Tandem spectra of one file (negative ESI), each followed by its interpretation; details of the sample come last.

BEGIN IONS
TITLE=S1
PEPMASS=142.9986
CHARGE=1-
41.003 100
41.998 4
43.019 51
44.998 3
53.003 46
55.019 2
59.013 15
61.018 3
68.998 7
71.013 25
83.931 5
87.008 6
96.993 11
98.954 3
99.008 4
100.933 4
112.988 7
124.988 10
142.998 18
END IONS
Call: Ion formula C5H3O5-; adduct and structure open. Confidence 1.00. Retention 4.3 min. Collision energy 35.
Fragment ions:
- 142.998 precursor
- 112.988 C4HO4- loss of CH2O
- 96.993 C4HO3- loss of CH2O2
- 87.008 C3H3O3- loss of C2O2
- 71.013 C3H3O2- loss of C2O3
- 68.998 C3HO2- loss of C2H2O3
- 59.013 C2H3O2- loss of C3O3
- 53.003 C3HO- loss of C2H2O4
- 43.019 C2H3O- loss of C3O4
- 41.003 C2HO-

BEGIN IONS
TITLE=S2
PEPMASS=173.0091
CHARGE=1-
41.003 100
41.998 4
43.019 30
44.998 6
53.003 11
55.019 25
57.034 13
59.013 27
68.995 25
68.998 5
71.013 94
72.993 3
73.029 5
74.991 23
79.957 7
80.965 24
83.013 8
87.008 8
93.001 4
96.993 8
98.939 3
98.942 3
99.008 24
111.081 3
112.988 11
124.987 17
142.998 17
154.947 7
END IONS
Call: Ion formula C6H5O6-; adduct and structure open. Confidence 1.00. Retention 3.5 min. Collision energy 35.
Fragment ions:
- 142.998 C5H3O5- loss of CH2O
- 112.988 C4HO4- loss of C2H4O2
- 99.008 C4H3O3- loss of C2H2O3
- 96.993 C4HO3- loss of C2H4O3
- 87.008 C3H3O3- loss of C3H2O3
- 83.013 C4H3O2- loss of C2H2O4
- 73.029 C3H5O2- loss of C3O4
- 71.013 C3H3O2-
- 68.998 C3HO2-
- 59.013 C2H3O2-
- 57.034 C3H5O-
- 55.019 C3H3O-
- 53.003 C3HO-
- 44.998 CHO2-
- 43.019 C2H3O-
- 41.003 C2HO-

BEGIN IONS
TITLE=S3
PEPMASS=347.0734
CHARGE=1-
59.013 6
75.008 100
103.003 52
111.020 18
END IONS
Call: Ion formula probably C12H15N2O10-. Confidence 0.68. Retention 4.0 min. Collision energy 35.
Fragment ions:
- 111.020 C4H3N2O2-
- 103.003 C3H3O4-
- 75.008 C2H3O3-
- 59.013 C2H3O2-

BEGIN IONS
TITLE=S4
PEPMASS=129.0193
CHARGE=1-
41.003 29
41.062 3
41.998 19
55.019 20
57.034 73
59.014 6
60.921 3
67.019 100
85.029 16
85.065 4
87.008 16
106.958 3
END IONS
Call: Ion formula C5H5O4-; adduct and structure open. Confidence 1.00. Retention 3.5 min. Collision energy 35.
Fragment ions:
- 87.008 C3H3O3- loss of C2H2O
- 85.029 C4H5O2- loss of CO2
- 67.019 C4H3O- loss of CH2O3
- 59.014 C2H3O2- loss of C3H2O2
- 57.034 C3H5O- loss of C2O3
- 55.019 C3H3O- loss of C2H2O3
- 41.003 C2HO- loss of C3H4O3

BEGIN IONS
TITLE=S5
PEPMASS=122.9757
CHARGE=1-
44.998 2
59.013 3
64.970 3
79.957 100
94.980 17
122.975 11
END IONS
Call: C2H3O4S-; most likely C2H4O4S as [M-H]-. No structure assigned. Likely class: Organic sulfonic acids and derivatives. Confidence 1.00. Retention 3.8 min. Collision energy 35.
Fragment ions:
- 122.975 precursor
- 94.980 CH3O3S- loss of CO
Structure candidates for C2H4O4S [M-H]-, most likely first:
- 0.48 Sulfoacetaldehyde, O=CCS(=O)(=O)O
- 0.04 oxirane-2-sulfonic acid, O=S(=O)(O)C1CO1
- 0.48 none of these

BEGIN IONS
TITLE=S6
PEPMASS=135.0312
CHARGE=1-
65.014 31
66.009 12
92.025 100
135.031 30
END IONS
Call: Ion formula C5H3N4O-; adduct and structure open. Likely class: Imidazopyrimidines. Confidence 1.00. Retention 4.4 min. Collision energy 35.
Fragment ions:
- 135.031 precursor
- 92.025 C4H2N3- loss of HNCO
- 65.014 C3HN2- loss of C2H2N2O

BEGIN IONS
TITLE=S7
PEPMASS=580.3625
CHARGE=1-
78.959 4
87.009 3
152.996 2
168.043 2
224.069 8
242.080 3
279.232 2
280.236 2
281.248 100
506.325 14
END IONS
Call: C28H55NO9P-; most likely C26H52NO7P as [M+CH3COO]-. No structure assigned. Likely class: Glycerophospholipids. Confidence 0.95. Retention 4.8 min. Collision energy 35.
Fragment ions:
- 281.248 C18H33O2-
- 224.069 C7H15NO5P-

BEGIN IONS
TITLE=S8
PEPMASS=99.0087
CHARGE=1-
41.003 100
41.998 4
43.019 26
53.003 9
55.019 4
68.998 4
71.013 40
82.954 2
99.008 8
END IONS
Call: Ion formula C4H3O3-; adduct and structure open. Confidence 1.00. Retention 3.5 min. Collision energy 35.
Fragment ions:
- 99.008 precursor
- 71.013 C3H3O2- loss of CO
- 53.003 C3HO- loss of CH2O2
- 43.019 C2H3O- loss of C2O2
- 41.003 C2HO- loss of C2H2O2

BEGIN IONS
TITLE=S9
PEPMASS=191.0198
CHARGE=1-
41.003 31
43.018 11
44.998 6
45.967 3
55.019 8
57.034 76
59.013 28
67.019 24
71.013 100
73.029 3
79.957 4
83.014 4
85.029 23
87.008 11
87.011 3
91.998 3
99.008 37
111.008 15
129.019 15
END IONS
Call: C6H7O7-; most likely C6H8O7 as [M-H]-. No structure assigned. Confidence 1.00. Retention 3.9 min. Collision energy 35.
Fragment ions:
- 129.019 C5H5O4- loss of CH2O3
- 111.008 C5H3O3- loss of CH4O4
- 99.008 C4H3O3- loss of C2H4O4
- 87.008 C3H3O3-
- 85.029 C4H5O2-
- 71.013 C3H3O2-
- 67.019 C4H3O-
- 59.013 C2H3O2-
- 57.034 C3H5O-
- 55.019 C3H3O-
- 44.998 CHO2-
- 43.018 C2H3O-
- 41.003 C2HO-
Structure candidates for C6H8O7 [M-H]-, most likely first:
- 0.29 Citric acid, O=C(O)CC(O)(CC(=O)O)C(=O)O
- 0.12 3,5,6-trihydroxy-4-oxooxane-2-carboxylic acid, O=C1C(O)C(O)OC(C(=O)O)C1O
- 0.10 Isocitric acid, O=C(O)CC(C(=O)O)C(O)C(=O)O
- 0.08 Glucaro-1,4-lactone, O=C1OC(C(O)C(=O)O)C(O)C1O
- 0.41 none of these

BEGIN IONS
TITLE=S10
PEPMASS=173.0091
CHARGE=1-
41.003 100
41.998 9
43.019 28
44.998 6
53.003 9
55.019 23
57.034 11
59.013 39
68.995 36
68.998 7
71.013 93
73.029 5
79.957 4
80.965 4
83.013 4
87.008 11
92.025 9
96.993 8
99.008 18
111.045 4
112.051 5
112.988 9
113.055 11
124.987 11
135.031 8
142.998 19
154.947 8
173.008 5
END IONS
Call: C6H5O6-; most likely C6H6O6 as [M-H]-. No structure assigned. Confidence 0.98. Retention 4.3 min. Collision energy 35.
Fragment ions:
- 173.008 precursor
- 142.998 C5H3O5- loss of CH2O
- 112.988 C4HO4- loss of C2H4O2
- 99.008 C4H3O3- loss of C2H2O3
- 96.993 C4HO3- loss of C2H4O3
- 87.008 C3H3O3- loss of C3H2O3
- 73.029 C3H5O2- loss of C3O4
- 71.013 C3H3O2-
- 68.998 C3HO2-
- 59.013 C2H3O2-
- 57.034 C3H5O-
- 55.019 C3H3O-
- 53.003 C3HO-
- 44.998 CHO2-
- 43.019 C2H3O-
- 41.003 C2HO-
Structure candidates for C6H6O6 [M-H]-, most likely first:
- 0.37 Dehydroascorbic acid, O=C1OC(C(O)CO)C(=O)C1=O
- 0.63 none of these

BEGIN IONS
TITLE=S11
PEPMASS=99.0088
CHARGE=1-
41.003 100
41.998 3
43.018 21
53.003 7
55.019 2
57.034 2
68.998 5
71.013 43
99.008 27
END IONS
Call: Ion formula C4H3O3-; adduct and structure open. Confidence 1.00. Retention 4.3 min. Collision energy 35.
Fragment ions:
- 99.008 precursor
- 71.013 C3H3O2- loss of CO
- 68.998 C3HO2- loss of CH2O
- 53.003 C3HO- loss of CH2O2
- 43.018 C2H3O- loss of C2O2
- 41.003 C2HO- loss of C2H2O2

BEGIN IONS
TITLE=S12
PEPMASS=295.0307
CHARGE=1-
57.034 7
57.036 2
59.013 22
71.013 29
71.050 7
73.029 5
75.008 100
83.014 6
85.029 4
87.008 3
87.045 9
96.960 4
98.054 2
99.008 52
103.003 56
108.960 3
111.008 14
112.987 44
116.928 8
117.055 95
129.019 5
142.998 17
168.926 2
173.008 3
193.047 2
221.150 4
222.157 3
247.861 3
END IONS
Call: Ion formula probably C9H11O11-. Confidence 0.80. Retention 3.6 min. Collision energy 35.
Fragment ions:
- 142.998 C5H3O5-
- 129.019 C5H5O4-
- 117.055 C5H9O3-
- 112.987 C4HO4-
- 111.008 C5H3O3-
- 103.003 C3H3O4-
- 99.008 C4H3O3-
- 87.045 C4H7O2-
- 83.014 C4H3O2-
- 75.008 C2H3O3-
- 73.029 C3H5O2-
- 71.050 C4H7O-
- 71.013 C3H3O2-
- 59.013 C2H3O2-
- 57.034 C3H5O-

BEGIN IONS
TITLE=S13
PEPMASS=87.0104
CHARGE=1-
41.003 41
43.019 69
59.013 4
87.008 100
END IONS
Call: Ion formula C3H3O3-; adduct and structure open. Confidence 0.92. Retention 4.6 min. Collision energy 35.
Fragment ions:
- 87.008 precursor
- 59.013 C2H3O2- loss of CO
- 43.019 C2H3O- loss of CO2
- 41.003 C2HO- loss of CH2O2

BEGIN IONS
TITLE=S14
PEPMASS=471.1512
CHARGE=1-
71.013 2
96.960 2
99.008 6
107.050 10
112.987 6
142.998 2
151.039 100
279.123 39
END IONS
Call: Best formula C21H28O12 as [M-H]-; not identified further. Retention 3.5 min. Collision energy 35.
Fragment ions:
- 279.123 C15H19O5-
- 151.039 C8H7O3-
- 112.987 C4HO4-
- 107.050 C7H7O-
- 99.008 C4H3O3-

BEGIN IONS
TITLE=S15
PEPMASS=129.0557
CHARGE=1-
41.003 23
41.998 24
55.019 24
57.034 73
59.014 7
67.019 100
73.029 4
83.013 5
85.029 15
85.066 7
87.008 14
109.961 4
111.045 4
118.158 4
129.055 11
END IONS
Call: Ion formula C6H9O3-; adduct and structure open. Confidence 1.00. Retention 3.6 min. Collision energy 35.
Fragment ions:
- 129.055 precursor
- 87.008 C3H3O3- loss of C3H6
- 85.066 C5H9O- loss of CO2
- 85.029 C4H5O2- loss of C2H4O
- 83.013 C4H3O2- loss of C2H6O
- 67.019 C4H3O- loss of C2H6O2
- 59.014 C2H3O2- loss of C4H6O
- 57.034 C3H5O- loss of C3H4O2
- 55.019 C3H3O- loss of C3H6O2
- 41.003 C2HO- loss of C4H8O2

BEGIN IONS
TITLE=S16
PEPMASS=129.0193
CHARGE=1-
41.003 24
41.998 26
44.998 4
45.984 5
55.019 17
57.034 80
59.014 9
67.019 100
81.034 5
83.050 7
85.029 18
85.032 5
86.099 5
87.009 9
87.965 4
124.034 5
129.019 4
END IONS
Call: Ion formula C5H5O4-; adduct and structure open. Confidence 1.00. Retention 4.4 min. Collision energy 35.
Fragment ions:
- 129.019 precursor
- 87.009 C3H3O3- loss of C2H2O
- 85.029 C4H5O2- loss of CO2
- 67.019 C4H3O- loss of CH2O3
- 59.014 C2H3O2- loss of C3H2O2
- 57.034 C3H5O- loss of C2O3
- 55.019 C3H3O- loss of C2H2O3
- 44.998 CHO2- loss of C4H4O2
- 41.003 C2HO- loss of C3H4O3

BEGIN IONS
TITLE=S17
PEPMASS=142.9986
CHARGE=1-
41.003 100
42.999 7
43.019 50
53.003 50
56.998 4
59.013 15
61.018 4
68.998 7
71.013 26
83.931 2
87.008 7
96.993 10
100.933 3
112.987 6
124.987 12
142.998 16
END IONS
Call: Ion formula C5H3O5-; adduct and structure open. Confidence 1.00. Retention 3.5 min. Collision energy 35.
Fragment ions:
- 142.998 precursor
- 112.987 C4HO4- loss of CH2O
- 96.993 C4HO3- loss of CH2O2
- 87.008 C3H3O3- loss of C2O2
- 71.013 C3H3O2- loss of C2O3
- 68.998 C3HO2- loss of C2H2O3
- 59.013 C2H3O2- loss of C3O3
- 53.003 C3HO- loss of C2H2O4
- 43.019 C2H3O- loss of C3O4
- 41.003 C2HO-

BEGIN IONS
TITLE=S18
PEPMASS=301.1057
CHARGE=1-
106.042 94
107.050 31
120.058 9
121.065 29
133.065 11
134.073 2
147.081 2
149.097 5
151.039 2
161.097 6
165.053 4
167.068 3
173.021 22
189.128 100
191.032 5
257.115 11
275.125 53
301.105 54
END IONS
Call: C15H18NaO5-; most likely C15H20O5 as [M+Na-2H]-. No structure assigned. Likely class: Benzene and substituted derivatives. This ion alone may not settle the call. Confidence 0.92. Retention 3.9 min. Collision energy 35.
Fragment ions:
- 301.105 precursor
- 257.115 C14H18NaO3- loss of CO2
- 191.032 C8H8NaO4-
- 189.128 C13H17O-
- 173.021 C8H6NaO3-
- 161.097 C11H13O-
- 149.097 C10H13O-
- 133.065 C9H9O-
- 121.065 C8H9O-
- 107.050 C7H7O-
- 106.042 C7H6O-•

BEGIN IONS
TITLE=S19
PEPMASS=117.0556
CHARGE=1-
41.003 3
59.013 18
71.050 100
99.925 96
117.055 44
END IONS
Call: Ion formula C5H9O3-; adduct and structure open. Confidence 0.99. Retention 3.9 min. Collision energy 35.
Fragment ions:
- 117.055 precursor
- 71.050 C4H7O- loss of CH2O2
- 59.013 C2H3O2- loss of C3H6O

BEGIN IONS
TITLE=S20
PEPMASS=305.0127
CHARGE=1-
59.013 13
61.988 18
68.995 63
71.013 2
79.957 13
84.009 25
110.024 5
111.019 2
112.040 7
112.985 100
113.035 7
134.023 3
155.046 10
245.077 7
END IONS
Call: Ion formula C8H8F3O9-; adduct and structure open. This ion alone may not settle the call. Confidence 0.93. Retention 4.3 min. Collision energy 35.
Fragment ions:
- 112.985 C2F3O2-
- 68.995 CF3-
- 59.013 C2H3O2-

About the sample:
Species: Homo sapiens
Acquired on: Thermo Orbitrap Fusion Lumos Tribrid
Sample: method: HILIC negative; treatment: CD19 CAR T cell therapy; material: bone marrow serum; time: day 28 after CAR T infusion; clinical group: leukemia, long-term responder to CD19 CAR T therapy; outcome: Long-term responders
Dataset: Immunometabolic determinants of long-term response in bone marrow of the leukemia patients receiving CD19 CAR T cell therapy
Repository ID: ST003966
